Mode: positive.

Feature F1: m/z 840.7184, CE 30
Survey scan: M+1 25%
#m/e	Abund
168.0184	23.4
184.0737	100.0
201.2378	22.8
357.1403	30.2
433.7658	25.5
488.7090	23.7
No annotation. RT 716 s.

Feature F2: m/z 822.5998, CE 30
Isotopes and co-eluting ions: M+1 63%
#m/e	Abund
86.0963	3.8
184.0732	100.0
Tentative composition C47H85NO8P+. RT 711 s.
Fragment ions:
- m/z 184.0732 C5H15NO4P+

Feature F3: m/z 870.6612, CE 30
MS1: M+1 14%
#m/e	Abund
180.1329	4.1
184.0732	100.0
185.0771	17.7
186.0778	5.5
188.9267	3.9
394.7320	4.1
Unassigned. RT 719 s.

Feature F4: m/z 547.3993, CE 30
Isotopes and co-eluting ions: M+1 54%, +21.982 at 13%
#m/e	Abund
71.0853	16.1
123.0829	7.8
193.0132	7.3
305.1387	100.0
C33H55O6+; most likely C33H54O6 as [M+H]+. No structure assigned. Class: Benzene and substituted derivatives. RT 710 s.
Candidates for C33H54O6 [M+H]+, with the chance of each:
- trioctyl benzene-1,2,4-tricarboxylate, CCCCCCCCOC(=O)c1ccc(C(=O)OCCCCCCCC)c(C(=O)OCCCCCCCC)c1 19%
- Tris(2-ethylhexyl)trimellitate, CCCCC(CC)COC(=O)c1ccc(C(=O)OCC(CC)CCCC)c(C(=O)OCC(CC)CCCC)c1 15%
- tris(6-methylheptyl) benzene-1,2,4-tricarboxylate, CC(C)CCCCCOC(=O)c1ccc(C(=O)OCCCCCC(C)C)c(C(=O)OCCCCCC(C)C)c1 6%
- other 60%
Fragment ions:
- m/z 71.0853 C5H11+
- m/z 193.0132 C9H5O5+
- m/z 305.1387 C17H21O5+

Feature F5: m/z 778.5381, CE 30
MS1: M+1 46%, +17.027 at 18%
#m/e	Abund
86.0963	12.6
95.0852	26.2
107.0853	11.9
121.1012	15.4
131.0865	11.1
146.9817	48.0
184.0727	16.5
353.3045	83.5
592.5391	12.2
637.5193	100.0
The ion is C44H77NO8P+. RT 714 s.
Fragment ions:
- m/z 86.0963 C5H12N+
- m/z 95.0852 C7H11+
- m/z 107.0853 C8H11+
- m/z 121.1012 C9H13+
- m/z 184.0727 C5H15NO4P+
- m/z 353.3045 C22H41O3+
- m/z 637.5193 C42H69O4+

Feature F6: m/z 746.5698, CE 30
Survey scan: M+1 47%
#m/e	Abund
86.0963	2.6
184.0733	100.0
C41H81NO8P+; most likely C41H80NO8P as [M+H]+. No structure assigned. Class: Glycerophospholipids. RT 720 s.
Fragment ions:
- m/z 184.0733 C5H15NO4P+

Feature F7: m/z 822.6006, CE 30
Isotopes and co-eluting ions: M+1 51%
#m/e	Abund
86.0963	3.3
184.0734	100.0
Tentative composition C47H85NO8P+. RT 717 s.
Fragment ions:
- m/z 184.0734 C5H15NO4P+

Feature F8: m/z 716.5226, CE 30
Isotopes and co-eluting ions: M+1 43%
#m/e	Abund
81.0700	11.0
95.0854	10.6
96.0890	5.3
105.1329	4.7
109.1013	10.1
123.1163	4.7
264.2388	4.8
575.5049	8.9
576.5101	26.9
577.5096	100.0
C39H75NO8P+; most likely C39H74NO8P as [M+H]+. No structure assigned. Class: Glycerophospholipids. RT 718 s.
Fragment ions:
- m/z 81.0700 C6H9+
- m/z 95.0854 C7H11+
- m/z 109.1013 C8H13+
- m/z 123.1163 C9H15+
- m/z 576.5101 C33H71NO4P+

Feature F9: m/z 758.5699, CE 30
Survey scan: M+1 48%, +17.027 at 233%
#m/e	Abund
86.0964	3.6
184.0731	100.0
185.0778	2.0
Level 3: PC 34:2 | C42H80NO8P | [M+H]+. RT 722 s.
Fragment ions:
- m/z 184.0731 C5H15NO4P+

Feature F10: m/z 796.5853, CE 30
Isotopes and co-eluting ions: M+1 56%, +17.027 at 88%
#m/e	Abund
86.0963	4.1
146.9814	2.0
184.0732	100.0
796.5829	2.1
C45H83NO8P+; most likely C45H82NO8P as [M+H]+. No structure assigned. Class: Glycerophospholipids. RT 717 s.
Fragment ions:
- m/z 86.0963 C5H12N+
- m/z 184.0732 C5H15NO4P+
- m/z 796.5829 C45H83NO8P+ (precursor)

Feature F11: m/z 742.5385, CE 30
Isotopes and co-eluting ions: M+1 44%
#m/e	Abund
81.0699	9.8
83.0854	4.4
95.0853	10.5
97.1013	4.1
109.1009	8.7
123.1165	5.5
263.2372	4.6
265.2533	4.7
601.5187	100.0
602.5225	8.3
PE 36:3, C41H76NO8P, [M+H]+; phosphatidylethanolamine by its class-specific fragments. RT 719 s.
Fragment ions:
- m/z 81.0699 C6H9+
- m/z 83.0854 C6H11+
- m/z 95.0853 C7H11+
- m/z 97.1013 C7H13+
- m/z 109.1009 C8H13+
- m/z 123.1165 C9H15+
- m/z 263.2372 C18H31O+
- m/z 601.5187 C39H69O4+

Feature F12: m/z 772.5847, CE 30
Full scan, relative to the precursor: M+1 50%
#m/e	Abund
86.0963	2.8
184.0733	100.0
C43H83NO8P+; most likely C43H82NO8P as [M+H]+. No structure assigned. Class: Glycerophospholipids. RT 723 s.
Fragment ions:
- m/z 184.0733 C5H15NO4P+

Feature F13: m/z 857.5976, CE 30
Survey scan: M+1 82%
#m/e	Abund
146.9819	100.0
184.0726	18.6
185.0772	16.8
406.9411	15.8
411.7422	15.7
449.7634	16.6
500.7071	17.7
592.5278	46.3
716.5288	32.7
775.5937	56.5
Unassigned. RT 715 s.

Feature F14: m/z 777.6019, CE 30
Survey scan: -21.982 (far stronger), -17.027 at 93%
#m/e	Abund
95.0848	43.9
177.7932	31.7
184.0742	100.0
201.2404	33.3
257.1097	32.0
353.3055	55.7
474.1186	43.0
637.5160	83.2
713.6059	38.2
Not annotated. RT 721 s.

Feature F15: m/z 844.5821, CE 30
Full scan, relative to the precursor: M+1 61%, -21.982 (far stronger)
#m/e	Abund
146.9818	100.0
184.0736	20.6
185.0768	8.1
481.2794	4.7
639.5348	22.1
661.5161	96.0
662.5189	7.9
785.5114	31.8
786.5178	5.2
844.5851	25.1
C47H84NNaO8P+; most likely C47H84NO8P as [M+Na]+. No structure assigned. RT 718 s.
Fragment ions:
- m/z 146.9818 C2H5NaO4P+
- m/z 639.5348 C42H71O4+
- m/z 844.5851 C47H84NNaO8P+ (precursor)

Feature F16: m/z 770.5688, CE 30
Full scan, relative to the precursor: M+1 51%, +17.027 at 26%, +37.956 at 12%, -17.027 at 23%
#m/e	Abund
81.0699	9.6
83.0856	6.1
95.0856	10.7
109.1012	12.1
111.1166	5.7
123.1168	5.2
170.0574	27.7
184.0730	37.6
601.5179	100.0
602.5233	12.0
[M+H]+ of PE 38:3, C43H80NO8P. RT 711 s.
Fragment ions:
- m/z 81.0699 C6H9+
- m/z 83.0856 C6H11+
- m/z 95.0856 C7H11+
- m/z 109.1012 C8H13+
- m/z 111.1166 C8H15+
- m/z 123.1168 C9H15+
- m/z 170.0574 C4H13NO4P+
- m/z 184.0730 C5H15NO4P+
- m/z 601.5179 C39H69O4+

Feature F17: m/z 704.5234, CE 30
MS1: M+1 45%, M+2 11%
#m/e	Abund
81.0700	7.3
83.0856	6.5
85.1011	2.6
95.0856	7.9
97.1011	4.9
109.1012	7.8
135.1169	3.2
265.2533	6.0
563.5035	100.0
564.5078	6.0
Lipid: PE 33:1 (C38H74NO8P, [M+H]+). RT 722 s.
Fragment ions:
- m/z 81.0700 C6H9+
- m/z 83.0856 C6H11+
- m/z 95.0856 C7H11+
- m/z 97.1011 C7H13+
- m/z 109.1012 C8H13+
- m/z 563.5035 C36H67O4+

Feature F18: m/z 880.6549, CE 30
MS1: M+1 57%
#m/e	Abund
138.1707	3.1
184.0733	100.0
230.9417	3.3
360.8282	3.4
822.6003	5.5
Unknown. RT 718 s.

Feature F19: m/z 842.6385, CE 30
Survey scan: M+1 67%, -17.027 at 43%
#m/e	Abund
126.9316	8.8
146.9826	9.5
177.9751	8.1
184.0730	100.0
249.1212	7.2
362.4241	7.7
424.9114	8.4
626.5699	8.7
No annotation. RT 714 s.

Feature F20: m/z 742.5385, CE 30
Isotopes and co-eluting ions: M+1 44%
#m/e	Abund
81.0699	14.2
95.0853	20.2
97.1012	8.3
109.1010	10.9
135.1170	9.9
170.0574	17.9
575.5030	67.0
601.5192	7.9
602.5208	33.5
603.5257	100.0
The ion is C41H77NO8P+. Class: Glycerophospholipids. RT 722 s.
Fragment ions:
- m/z 81.0699 C6H9+
- m/z 95.0853 C7H11+
- m/z 97.1012 C7H13+
- m/z 109.1010 C8H13+
- m/z 135.1170 C10H15+
- m/z 170.0574 C4H13NO4P+
- m/z 575.5030 C37H67O4+
- m/z 601.5192 C39H69O4+

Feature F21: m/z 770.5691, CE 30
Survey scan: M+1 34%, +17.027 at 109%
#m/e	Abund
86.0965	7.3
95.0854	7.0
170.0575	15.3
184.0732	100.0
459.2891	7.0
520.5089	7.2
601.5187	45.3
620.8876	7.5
The ion is C43H81NO8P+. RT 718 s.
Fragment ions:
- m/z 86.0965 C5H12N+
- m/z 95.0854 C7H11+
- m/z 170.0575 C4H13NO4P+
- m/z 184.0732 C5H15NO4P+
- m/z 520.5089 C34H66NO2+
- m/z 601.5187 C39H69O4+

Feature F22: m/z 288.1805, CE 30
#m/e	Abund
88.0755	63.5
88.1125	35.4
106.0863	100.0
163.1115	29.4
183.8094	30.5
The ion is C14H26NO5+. RT 718 s.
Fragment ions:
- m/z 88.0755 C4H10NO+
- m/z 88.1125 C5H14N+
- m/z 106.0863 C4H12NO2+
- m/z 163.1115 C11H15O+

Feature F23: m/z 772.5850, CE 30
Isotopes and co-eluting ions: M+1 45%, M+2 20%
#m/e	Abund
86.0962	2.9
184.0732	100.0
C43H83NO8P+; most likely C43H82NO8P as [M+H]+. No structure assigned. RT 711 s.
Fragment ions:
- m/z 184.0732 C5H15NO4P+

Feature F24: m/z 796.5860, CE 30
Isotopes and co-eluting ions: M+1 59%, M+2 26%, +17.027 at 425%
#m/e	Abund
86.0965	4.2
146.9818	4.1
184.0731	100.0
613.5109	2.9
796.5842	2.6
C45H83NO8P+; most likely C45H82NO8P as [M+H]+. No structure assigned. Class: Glycerophospholipids. RT 724 s.
Fragment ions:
- m/z 86.0965 C5H12N+
- m/z 184.0731 C5H15NO4P+
- m/z 796.5842 C45H83NO8P+ (precursor)

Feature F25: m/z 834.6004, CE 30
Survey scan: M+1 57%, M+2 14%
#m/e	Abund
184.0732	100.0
C48H85NO8P+; most likely C48H84NO8P as [M+H]+. No structure assigned. Class: Glycerophospholipids. RT 713 s.
Fragment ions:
- m/z 184.0732 C5H15NO4P+

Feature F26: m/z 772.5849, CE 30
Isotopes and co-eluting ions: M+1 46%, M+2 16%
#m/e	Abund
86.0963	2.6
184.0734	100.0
C43H83NO8P+; most likely C43H82NO8P as [M+H]+. No structure assigned. Class: Glycerophospholipids. RT 717 s.
Fragment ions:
- m/z 184.0734 C5H15NO4P+

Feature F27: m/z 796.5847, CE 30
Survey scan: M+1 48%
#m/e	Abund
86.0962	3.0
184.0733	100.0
Tentative composition C45H83NO8P+. RT 711 s.
Fragment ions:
- m/z 184.0733 C5H15NO4P+

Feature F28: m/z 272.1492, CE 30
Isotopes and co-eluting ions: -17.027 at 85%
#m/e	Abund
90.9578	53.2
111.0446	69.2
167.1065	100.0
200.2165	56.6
The ion is C13H22NO5+. RT 717 s.
Fragment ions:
- m/z 111.0446 C6H7O2+
- m/z 167.1065 C10H15O2+

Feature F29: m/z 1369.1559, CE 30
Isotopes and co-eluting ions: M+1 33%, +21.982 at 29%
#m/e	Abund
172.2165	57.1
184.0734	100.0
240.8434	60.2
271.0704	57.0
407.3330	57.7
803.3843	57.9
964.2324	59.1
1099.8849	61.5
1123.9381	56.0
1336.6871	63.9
Unassigned. RT 711 s.

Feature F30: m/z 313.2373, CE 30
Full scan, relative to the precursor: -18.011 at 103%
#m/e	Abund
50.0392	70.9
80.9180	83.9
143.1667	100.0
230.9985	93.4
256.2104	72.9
Unassigned. RT 712 s.

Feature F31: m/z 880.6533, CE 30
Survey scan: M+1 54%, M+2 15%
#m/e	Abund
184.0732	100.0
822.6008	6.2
Not annotated. RT 725 s.

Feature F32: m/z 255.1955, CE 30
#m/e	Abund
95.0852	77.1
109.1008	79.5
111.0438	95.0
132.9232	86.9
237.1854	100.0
The ion is C15H27O3+. RT 717 s.
Fragment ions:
- m/z 95.0852 C7H11+
- m/z 109.1008 C8H13+
- m/z 111.0438 C6H7O2+
- m/z 237.1854 C15H25O2+ (H2O lost)

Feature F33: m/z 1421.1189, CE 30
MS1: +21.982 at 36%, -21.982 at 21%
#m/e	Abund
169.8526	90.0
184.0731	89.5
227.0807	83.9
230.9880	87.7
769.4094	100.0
Not annotated. RT 710 s.

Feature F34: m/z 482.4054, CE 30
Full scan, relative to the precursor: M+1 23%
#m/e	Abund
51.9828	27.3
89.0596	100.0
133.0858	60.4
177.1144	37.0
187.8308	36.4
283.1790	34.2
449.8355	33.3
The ion is C25H56NO7+. Class: Organooxygen compounds. RT 720 s.

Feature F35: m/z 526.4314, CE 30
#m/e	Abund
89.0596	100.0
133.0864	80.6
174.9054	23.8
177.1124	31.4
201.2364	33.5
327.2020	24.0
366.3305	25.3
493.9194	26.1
C27H60NO8+; most likely C27H56O8 as [M+NH4]+. No structure assigned. Class: Organooxygen compounds. RT 714 s.
Candidates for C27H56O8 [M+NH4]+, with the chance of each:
- CCCCCCCCCCCCCOCCOCCOCCOCCOCCOCCOCCO 19%
- CCCCCCCCCCCC(C)OCCOCCOCCOCCOCCOCCOCCO (in silico) 10%
- other 71%

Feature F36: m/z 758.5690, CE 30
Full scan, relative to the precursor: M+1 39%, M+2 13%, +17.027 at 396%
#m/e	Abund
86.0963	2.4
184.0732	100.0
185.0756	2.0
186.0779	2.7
Lipid: PC 34:2 (C42H80NO8P, [M+H]+). Only the total of carbons and double bonds is known. RT 716 s.
Fragment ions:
- m/z 184.0732 C5H15NO4P+

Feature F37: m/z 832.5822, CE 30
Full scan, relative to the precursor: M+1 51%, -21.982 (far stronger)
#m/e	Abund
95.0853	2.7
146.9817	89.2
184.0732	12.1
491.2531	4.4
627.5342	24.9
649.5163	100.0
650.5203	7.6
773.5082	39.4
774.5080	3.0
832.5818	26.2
C46H84NNaO8P+; most likely C46H84NO8P as [M+Na]+. No structure assigned. RT 725 s.
Fragment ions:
- m/z 146.9817 C2H5NaO4P+
- m/z 491.2531 C25H41NaO6P+
- m/z 627.5342 C41H71O4+
- m/z 773.5082 C43H75NaO8P+ (C3H9N lost)
- m/z 832.5818 C46H84NNaO8P+ (precursor)

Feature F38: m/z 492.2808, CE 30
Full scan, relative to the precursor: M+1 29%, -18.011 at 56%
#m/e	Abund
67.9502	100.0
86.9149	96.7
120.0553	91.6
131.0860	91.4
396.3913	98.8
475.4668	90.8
Unknown. RT 723 s.

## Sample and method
Organism or sample type: Caenorhabditis elegans
MS platform: Thermo Orbitrap ID-X Tribrid
Medium: NGM plates with OP50, 51 mM NaCl
Method: positive mode lipidomics, C18
Material: whole worms (day 1 adults)
Genotype: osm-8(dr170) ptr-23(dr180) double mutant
Time: day 1 adult
Run details: sample source: C.Elegans tissue
Study: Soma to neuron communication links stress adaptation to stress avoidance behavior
